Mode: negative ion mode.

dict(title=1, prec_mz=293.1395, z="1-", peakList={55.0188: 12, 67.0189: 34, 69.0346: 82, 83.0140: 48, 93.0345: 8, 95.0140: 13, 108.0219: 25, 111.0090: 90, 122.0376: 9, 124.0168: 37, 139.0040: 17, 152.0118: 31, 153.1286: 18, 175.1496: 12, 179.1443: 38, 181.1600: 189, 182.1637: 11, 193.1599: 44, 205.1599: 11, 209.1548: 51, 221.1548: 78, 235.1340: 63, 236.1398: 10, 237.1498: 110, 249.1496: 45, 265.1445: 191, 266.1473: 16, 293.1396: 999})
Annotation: C16H21O5-; most likely C16H22O5 as [M-H]-. No structure assigned. Collision energy 27.5.
Annotated peaks: 293.1396 precursor | 265.1445 C15H21O4- loss of CO | 249.1496 C15H21O3- loss of CO2 | 237.1498 C14H21O3- loss of C2O2 | 235.1340 C14H19O3- loss of C2H2O2 | 221.1548 C14H21O2- loss of C2O3 | 209.1548 C13H21O2- loss of C3O3 | 205.1599 C14H21O- loss of C2O4 | 193.1599 C13H21O- loss of C3O4 | 179.1443 C12H19O- | 175.1496 C13H19- | 153.1286 C10H17O- | 152.0118 C7H4O4-• | 124.0168 C6H4O3-• | 111.0090 C5H3O3- | 108.0219 C6H4O2-• | 95.0140 C5H3O2- | 93.0345 C6H5O- | 83.0140 C4H3O2- | 69.0346 C4H5O- | 67.0189 C4H3O- | 55.0188 C3H3O-

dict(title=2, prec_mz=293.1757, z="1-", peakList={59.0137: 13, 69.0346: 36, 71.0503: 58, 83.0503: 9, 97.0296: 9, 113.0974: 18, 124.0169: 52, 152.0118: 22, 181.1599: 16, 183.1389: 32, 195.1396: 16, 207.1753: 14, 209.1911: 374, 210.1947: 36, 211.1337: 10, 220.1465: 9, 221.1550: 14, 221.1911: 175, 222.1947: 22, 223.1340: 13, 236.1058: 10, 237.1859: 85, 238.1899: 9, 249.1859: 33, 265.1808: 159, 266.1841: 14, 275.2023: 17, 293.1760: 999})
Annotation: C17H25O4-; most likely C17H26O4 as [M-H]-. No structure assigned. Collision energy 27.5.
Annotated peaks: 293.1760 precursor | 265.1808 C16H25O3- loss of CO | 249.1859 C16H25O2- loss of CO2 | 237.1859 C15H25O2- loss of C2O2 | 221.1911 C15H25O- loss of C2O3 | 209.1911 C14H25O- loss of C3O3 | 195.1396 C12H19O2- loss of C5H6O2 | 183.1389 C11H19O2- | 181.1599 C12H21O- | 124.0169 C6H4O3-• | 113.0974 C7H13O- | 71.0503 C4H7O- | 69.0346 C4H5O-

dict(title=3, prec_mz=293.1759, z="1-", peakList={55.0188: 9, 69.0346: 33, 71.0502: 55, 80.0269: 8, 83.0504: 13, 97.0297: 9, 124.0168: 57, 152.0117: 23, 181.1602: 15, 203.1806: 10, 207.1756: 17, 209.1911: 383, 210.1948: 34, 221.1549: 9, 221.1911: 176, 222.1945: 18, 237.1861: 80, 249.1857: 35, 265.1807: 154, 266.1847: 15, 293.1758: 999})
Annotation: C17H25O4-; most likely C17H26O4 as [M-H]-. No structure assigned. Collision energy 27.5.
Annotated peaks: 293.1758 precursor | 265.1807 C16H25O3- loss of CO | 249.1857 C16H25O2- loss of CO2 | 237.1861 C15H25O2- loss of C2O2 | 221.1911 C15H25O- loss of C2O3 | 209.1911 C14H25O- loss of C3O3 | 207.1756 C14H23O- loss of C3H2O3 | 124.0168 C6H4O3-• | 71.0502 C4H7O- | 69.0346 C4H5O-

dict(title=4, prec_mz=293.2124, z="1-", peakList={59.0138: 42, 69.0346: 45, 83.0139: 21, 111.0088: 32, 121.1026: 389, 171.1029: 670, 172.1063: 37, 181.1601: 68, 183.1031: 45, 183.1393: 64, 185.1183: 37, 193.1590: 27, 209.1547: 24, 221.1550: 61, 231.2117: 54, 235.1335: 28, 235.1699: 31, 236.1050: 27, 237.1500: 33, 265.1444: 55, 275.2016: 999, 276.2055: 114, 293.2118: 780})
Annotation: [M-H]- of C18H30O3. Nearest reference: FA 18:3;O; the fit is partial. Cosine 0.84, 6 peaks. Collision energy 27.5.
Annotated peaks: 293.2118 precursor | 275.2016 C18H27O2- loss of H2O | 231.2117 C17H27- loss of CH2O3 | 185.1183 C10H17O3- | 171.1029 C9H15O3- | 121.1026 C9H13- | 59.0138 C2H3O2-

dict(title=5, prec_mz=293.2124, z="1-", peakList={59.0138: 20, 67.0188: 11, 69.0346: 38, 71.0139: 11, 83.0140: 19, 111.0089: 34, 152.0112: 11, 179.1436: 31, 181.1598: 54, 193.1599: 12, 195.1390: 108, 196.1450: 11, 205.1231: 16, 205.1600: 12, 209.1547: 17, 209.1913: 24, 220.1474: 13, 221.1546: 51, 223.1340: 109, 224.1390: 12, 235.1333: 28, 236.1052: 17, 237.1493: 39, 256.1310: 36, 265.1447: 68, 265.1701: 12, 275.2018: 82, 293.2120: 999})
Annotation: Ion formula C18H29O3-; adduct and structure open. Collision energy 27.5.
Annotated peaks: 293.2120 precursor | 275.2018 C18H27O2- loss of H2O | 237.1493 C14H21O3- loss of C4H8 | 235.1333 C14H19O3- loss of C4H10 | 223.1340 C13H19O3- loss of C5H10 | 221.1546 C14H21O2- loss of C4H8O | 220.1474 C14H20O2-• | 209.1913 C14H25O- loss of C4H4O2 | 209.1547 C13H21O2- loss of C5H8O | 205.1600 C14H21O- loss of C4H8O2 | 205.1231 C13H17O2- loss of C5H12O | 195.1390 C12H19O2- loss of C6H10O | 193.1599 C13H21O- | 181.1598 C12H21O- | 179.1436 C12H19O- | 111.0089 C5H3O3- | 83.0140 C4H3O2- | 71.0139 C3H3O2- | 69.0346 C4H5O- | 67.0188 C4H3O- | 59.0138 C2H3O2-

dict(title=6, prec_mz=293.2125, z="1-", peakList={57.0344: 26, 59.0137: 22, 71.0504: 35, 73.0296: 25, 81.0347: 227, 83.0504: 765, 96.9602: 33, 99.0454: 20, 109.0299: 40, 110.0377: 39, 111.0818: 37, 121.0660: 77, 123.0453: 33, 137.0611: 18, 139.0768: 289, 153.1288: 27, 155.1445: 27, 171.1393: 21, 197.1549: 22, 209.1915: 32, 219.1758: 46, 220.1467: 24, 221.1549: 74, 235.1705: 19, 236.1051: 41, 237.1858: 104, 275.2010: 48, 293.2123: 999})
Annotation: Ion formula C18H29O3-; adduct and structure open. Collision energy 27.5.
Annotated peaks: 293.2123 precursor | 275.2010 C18H27O2- loss of H2O | 237.1858 C15H25O2- loss of C3H4O | 221.1549 C14H21O2- loss of C4H8O | 219.1758 C15H23O- loss of C3H6O2 | 209.1915 C14H25O- loss of C4H4O2 | 139.0768 C8H11O2- | 123.0453 C7H7O2- | 121.0660 C8H9O- | 111.0818 C7H11O- | 109.0299 C6H5O2- | 83.0504 C5H7O- | 81.0347 C5H5O- | 71.0504 C4H7O-

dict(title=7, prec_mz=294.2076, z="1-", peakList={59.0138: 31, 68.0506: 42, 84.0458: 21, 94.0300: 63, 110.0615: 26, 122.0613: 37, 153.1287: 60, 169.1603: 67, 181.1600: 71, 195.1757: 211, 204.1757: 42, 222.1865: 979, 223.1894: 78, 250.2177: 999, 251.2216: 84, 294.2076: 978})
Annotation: C17H28NO3-; most likely C17H29NO3 as [M-H]-. No structure assigned. Collision energy 27.5.
Annotated peaks: 294.2076 precursor | 250.2177 C16H28NO- loss of CO2 | 222.1865 C14H24NO- loss of C3H4O2 | 204.1757 C14H22N- loss of C3H6O3 | 195.1757 C13H23O- loss of C4H5NO2 | 181.1600 C12H21O- | 169.1603 C11H21O- | 153.1287 C10H17O- | 94.0300 C5H4NO- | 68.0506 C4H6N-

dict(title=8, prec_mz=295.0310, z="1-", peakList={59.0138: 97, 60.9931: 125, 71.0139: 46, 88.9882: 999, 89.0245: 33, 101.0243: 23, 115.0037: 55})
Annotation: Level 4: C10H16O6S2 | [M-H]-. Collision energy 27.5.
Annotated peaks: 115.0037 C4H3O4- | 88.9882 C2HO4- | 71.0139 C3H3O2- | 60.9931 CHO3- | 59.0138 C2H3O2-

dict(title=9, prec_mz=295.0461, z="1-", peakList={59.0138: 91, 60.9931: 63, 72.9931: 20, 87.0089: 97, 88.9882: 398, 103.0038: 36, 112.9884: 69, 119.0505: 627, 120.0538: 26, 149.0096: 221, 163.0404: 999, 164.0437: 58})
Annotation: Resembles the [M-H]- spectrum of caftaric acid (O=C(C=Cc1ccc(O)c(O)c1)OC(C(=O)O)C(O)C(=O)O, m/z 311.0409); the precursor differs by -O. (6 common, 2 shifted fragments) Ion C13H11O8-, neutral C13H12O8. Treat the relationship as a lead only. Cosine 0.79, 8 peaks. Collision energy 27.5.
Annotated peaks: 163.0404 C9H7O3- | 149.0096 C4H5O6- | 119.0505 C8H7O- | 112.9884 C4HO4- | 103.0038 C3H3O4- | 87.0089 C3H3O3- | 72.9931 C2HO3- | 59.0138 C2H3O2-

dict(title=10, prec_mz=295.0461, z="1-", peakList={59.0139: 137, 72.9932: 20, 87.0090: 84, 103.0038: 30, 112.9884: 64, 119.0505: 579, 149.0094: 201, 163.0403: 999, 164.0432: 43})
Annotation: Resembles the [M-H]- spectrum of caftaric acid (O=C(C=Cc1ccc(O)c(O)c1)OC(C(=O)O)C(O)C(=O)O, m/z 311.0409); the precursor differs by -O. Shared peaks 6, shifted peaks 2. Likely C13H12O8, observed as [M-H]-. Probably one oxygen fewer (a deoxy form); the site is not known. Treat the relationship as a lead only. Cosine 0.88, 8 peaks. Collision energy 27.5.
Annotated peaks: 163.0403 C9H7O3- | 149.0094 C4H5O6- | 119.0505 C8H7O- | 112.9884 C4HO4- | 103.0038 C3H3O4- | 87.0090 C3H3O3- | 72.9932 C2HO3- | 59.0139 C2H3O2-

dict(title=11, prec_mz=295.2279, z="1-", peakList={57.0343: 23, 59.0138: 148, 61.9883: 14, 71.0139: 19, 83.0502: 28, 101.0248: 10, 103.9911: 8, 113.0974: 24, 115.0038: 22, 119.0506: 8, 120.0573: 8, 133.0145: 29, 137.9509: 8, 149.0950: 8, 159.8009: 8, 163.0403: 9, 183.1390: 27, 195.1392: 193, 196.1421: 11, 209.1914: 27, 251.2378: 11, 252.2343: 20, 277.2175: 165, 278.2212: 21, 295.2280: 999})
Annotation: Ion formula C18H31O3-; adduct and structure open. Collision energy 27.5.
Annotated peaks: 295.2280 precursor | 277.2175 C18H29O2- loss of H2O | 251.2378 C17H31O- loss of CO2 | 209.1914 C14H25O- loss of C4H6O2 | 195.1392 C12H19O2- | 183.1390 C11H19O2- | 119.0506 C8H7O- | 113.0974 C7H13O- | 101.0248 C4H5O3- | 83.0502 C5H7O- | 71.0139 C3H3O2- | 59.0138 C2H3O2- | 57.0343 C3H5O-

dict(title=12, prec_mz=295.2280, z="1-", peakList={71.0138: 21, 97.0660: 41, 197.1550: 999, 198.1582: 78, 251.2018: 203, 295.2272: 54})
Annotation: Ion formula C18H31O3-; adduct and structure open. Collision energy 27.5.
Annotated peaks: 295.2272 precursor | 251.2018 C16H27O2- loss of C2H4O | 197.1550 C12H21O2- loss of C6H10O | 97.0660 C6H9O-

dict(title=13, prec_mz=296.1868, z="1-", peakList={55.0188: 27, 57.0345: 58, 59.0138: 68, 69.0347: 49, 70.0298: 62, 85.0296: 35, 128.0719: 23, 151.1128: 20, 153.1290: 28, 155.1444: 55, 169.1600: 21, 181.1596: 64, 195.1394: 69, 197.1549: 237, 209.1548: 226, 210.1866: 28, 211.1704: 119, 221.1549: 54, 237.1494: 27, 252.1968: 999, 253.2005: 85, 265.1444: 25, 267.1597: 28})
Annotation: C16H26NO4-; most likely C16H27NO4 as [M-H]-. No structure assigned. Collision energy 27.5.
Annotated peaks: 252.1968 C15H26NO2- loss of CO2 | 221.1549 C14H21O2- loss of C2H5NO2 | 211.1704 C13H23O2- loss of C3H3NO2 | 209.1548 C13H21O2- loss of C3H5NO2 | 197.1549 C12H21O2- loss of C4H5NO2 | 195.1394 C12H19O2- | 181.1596 C12H21O- | 155.1444 C10H19O- | 70.0298 C3H4NO- | 69.0347 C4H5O- | 59.0138 C2H3O2- | 57.0345 C3H5O-

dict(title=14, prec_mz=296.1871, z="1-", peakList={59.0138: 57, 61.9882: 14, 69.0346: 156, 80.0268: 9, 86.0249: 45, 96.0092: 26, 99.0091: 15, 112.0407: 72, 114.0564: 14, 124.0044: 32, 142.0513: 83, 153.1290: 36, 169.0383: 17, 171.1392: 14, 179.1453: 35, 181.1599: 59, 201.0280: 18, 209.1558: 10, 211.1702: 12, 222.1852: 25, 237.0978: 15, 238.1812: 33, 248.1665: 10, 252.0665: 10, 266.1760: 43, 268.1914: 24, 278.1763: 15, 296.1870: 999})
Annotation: C16H26NO4-; most likely C16H27NO4 as [M-H]-. No structure assigned. Collision energy 27.5.
Annotated peaks: 296.1870 precursor | 278.1763 C16H24NO3- loss of H2O | 268.1914 C15H26NO3- loss of CO | 266.1760 C15H24NO3- loss of CH2O | 248.1665 C15H22NO2- loss of CH4O2 | 238.1812 C14H24NO2- loss of C2H2O2 | 211.1702 C13H23O2- loss of C3H3NO2 | 209.1558 C13H21O2- loss of C3H5NO2 | 181.1599 C12H21O- | 179.1453 C12H19O- | 171.1392 C10H19O2- | 169.0383 C7H7NO4-• | 153.1290 C10H17O- | 142.0513 C6H8NO3- | 114.0564 C5H8NO2- | 112.0407 C5H6NO2- | 99.0091 C4H3O3- | 96.0092 C4H2NO2- | 86.0249 C3H4NO2- | 69.0346 C4H5O- | 59.0138 C2H3O2-

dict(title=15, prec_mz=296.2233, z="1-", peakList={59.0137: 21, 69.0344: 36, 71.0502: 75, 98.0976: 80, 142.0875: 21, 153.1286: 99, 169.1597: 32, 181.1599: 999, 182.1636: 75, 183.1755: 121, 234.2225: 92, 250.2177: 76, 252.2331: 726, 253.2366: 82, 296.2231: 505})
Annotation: Ion formula C17H30NO3-; adduct and structure open. Collision energy 27.5.
Annotated peaks: 296.2231 precursor | 252.2331 C16H30NO- loss of CO2 | 250.2177 C16H28NO- loss of CH2O2 | 234.2225 C16H28N- loss of CH2O3 | 183.1755 C12H23O- | 181.1599 C12H21O- | 153.1286 C10H17O- | 98.0976 C6H12N- | 71.0502 C4H7O-

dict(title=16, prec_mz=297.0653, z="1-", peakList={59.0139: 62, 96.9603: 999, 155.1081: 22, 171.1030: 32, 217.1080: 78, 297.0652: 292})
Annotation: C10H17O8S-; most likely C10H18O8S as [M-H]-. No structure assigned. Collision energy 27.5.
Annotated peaks: 297.0652 precursor | 217.1080 C10H17O5- loss of SO3 | 96.9603 HO4S- | 59.0139 C2H3O2-

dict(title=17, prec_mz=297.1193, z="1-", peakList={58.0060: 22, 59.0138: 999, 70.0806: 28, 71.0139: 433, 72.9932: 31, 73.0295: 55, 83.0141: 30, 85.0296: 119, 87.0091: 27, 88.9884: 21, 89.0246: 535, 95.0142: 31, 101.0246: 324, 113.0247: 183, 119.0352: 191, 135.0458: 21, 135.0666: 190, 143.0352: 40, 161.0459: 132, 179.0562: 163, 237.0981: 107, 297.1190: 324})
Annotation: Ion formula C11H21O9-; adduct and structure open. Collision energy 27.5.
Annotated peaks: 297.1190 precursor | 237.0981 C9H17O7- loss of C2H4O2 | 179.0562 C6H11O6- | 161.0459 C6H9O5- | 143.0352 C6H7O4- | 135.0666 C5H11O4- | 119.0352 C4H7O4- | 113.0247 C5H5O3- | 101.0246 C4H5O3- | 89.0246 C3H5O3- | 85.0296 C4H5O2- | 73.0295 C3H5O2- | 71.0139 C3H3O2- | 59.0138 C2H3O2-

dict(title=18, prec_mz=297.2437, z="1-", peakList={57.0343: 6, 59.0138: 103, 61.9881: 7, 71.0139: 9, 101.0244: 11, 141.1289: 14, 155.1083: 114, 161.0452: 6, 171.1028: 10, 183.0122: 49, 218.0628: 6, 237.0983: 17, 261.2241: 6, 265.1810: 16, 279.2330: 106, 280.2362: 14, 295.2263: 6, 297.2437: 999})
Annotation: Ion formula C18H33O3-; adduct and structure open. Likely class: Fatty Acyls. Collision energy 27.5.
Annotated peaks: 297.2437 precursor | 279.2330 C18H31O2- loss of H2O | 171.1028 C9H15O3- | 155.1083 C9H15O2- | 141.1289 C9H17O- | 101.0244 C4H5O3- | 71.0139 C3H3O2- | 59.0138 C2H3O2- | 57.0343 C3H5O-

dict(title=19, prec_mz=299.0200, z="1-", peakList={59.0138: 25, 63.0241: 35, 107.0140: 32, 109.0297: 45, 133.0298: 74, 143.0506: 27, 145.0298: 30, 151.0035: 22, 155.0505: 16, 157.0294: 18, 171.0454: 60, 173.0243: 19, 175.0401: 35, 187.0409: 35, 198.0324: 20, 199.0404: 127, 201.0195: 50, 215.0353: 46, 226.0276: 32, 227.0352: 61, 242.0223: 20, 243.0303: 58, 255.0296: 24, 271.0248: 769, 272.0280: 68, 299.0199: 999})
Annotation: C15H7O7-; most likely C15H8O7 as [M-H]-. No structure assigned. Likely class: Isoflavonoids. Collision energy 27.5.
Annotated peaks: 299.0199 precursor | 243.0303 C13H7O5- loss of C2O2 | 227.0352 C13H7O4- loss of C2O3 | 215.0353 C12H7O4- loss of C3O3 | 199.0404 C12H7O3- loss of C3O4
Chance of each structure for C15H8O7 [M-H]-: O=c1c2c(O)cc(O)cc2oc2oc3cc(O)c(O)cc3c12 (in silico), p=0.12 | Demethylwedelolactone, O=c1oc2cc(O)cc(O)c2c2oc3cc(O)c(O)cc3c12, p=0.05 | Isodemethylwedelolactone, O=c1oc2c(O)cc(O)cc2c2oc3cc(O)c(O)cc3c12, p=0.04 | something else, p=0.79

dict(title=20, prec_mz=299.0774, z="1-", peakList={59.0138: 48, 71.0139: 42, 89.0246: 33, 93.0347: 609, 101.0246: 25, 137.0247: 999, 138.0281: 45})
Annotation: C13H15O8-; most likely C13H16O8 as [M-H]-. No structure assigned. Collision energy 27.5.
Annotated peaks: 137.0247 C7H5O3- | 93.0347 C6H5O- | 71.0139 C3H3O2- | 59.0138 C2H3O2-
Chance of each structure for C13H16O8 [M-H]-: Benzoic acid + 1O, O-Hex, O=C(O)c1ccc(OC2OC(CO)C(O)C(O)C2O)cc1, p=0.15 | something else, p=0.85

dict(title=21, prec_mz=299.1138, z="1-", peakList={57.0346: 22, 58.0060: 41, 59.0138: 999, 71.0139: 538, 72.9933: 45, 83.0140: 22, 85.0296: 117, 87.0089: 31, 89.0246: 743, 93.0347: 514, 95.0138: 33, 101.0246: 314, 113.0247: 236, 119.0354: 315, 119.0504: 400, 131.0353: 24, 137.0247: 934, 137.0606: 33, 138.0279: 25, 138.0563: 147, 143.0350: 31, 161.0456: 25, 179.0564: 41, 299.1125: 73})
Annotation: Tentative: Salidroside (C14H20O7, [M-H]-), OCC1OC(OCCc2ccc(O)cc2)C(O)C(O)C1O, or a close isomer. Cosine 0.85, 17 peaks. Collision energy 27.5.
Annotated peaks: 299.1125 precursor | 137.0606 C8H9O2- | 137.0247 C7H5O3- | 119.0504 C8H7O- | 119.0354 C4H7O4- | 113.0247 C5H5O3- | 101.0246 C4H5O3- | 95.0138 C5H3O2- | 89.0246 C3H5O3- | 87.0089 C3H3O3- | 85.0296 C4H5O2- | 83.0140 C4H3O2- | 72.9933 C2HO3- | 71.0139 C3H3O2- | 59.0138 C2H3O2- | 57.0346 C3H5O-

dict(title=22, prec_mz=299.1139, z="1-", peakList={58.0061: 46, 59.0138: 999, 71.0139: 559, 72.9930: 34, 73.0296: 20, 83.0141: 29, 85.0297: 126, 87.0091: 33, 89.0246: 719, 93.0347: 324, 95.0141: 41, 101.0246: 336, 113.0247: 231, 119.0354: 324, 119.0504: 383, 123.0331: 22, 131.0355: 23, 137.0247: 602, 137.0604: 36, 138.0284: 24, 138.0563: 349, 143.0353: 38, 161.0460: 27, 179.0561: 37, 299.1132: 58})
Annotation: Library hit: Salidroside; C14H20O7; [M-H]-; OC1C(CO)OC(OCCc2ccc(O)cc2)C(O)C1O. No standard was run, so an isomer is possible. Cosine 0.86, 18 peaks. Collision energy 27.5.
Annotated peaks: 299.1132 precursor | 137.0604 C8H9O2- | 137.0247 C7H5O3- | 119.0504 C8H7O- | 119.0354 C4H7O4- | 113.0247 C5H5O3- | 101.0246 C4H5O3- | 95.0141 C5H3O2- | 89.0246 C3H5O3- | 87.0091 C3H3O3- | 85.0297 C4H5O2- | 83.0141 C4H3O2- | 73.0296 C3H5O2- | 72.9930 C2HO3- | 71.0139 C3H3O2- | 59.0138 C2H3O2-

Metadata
Source given for the study: Houttuynia cordata
Mass spectrometer: Q Exactive
Study: Reference metabolome of Houttuynia cordata, several tissues, redundant spectra removed
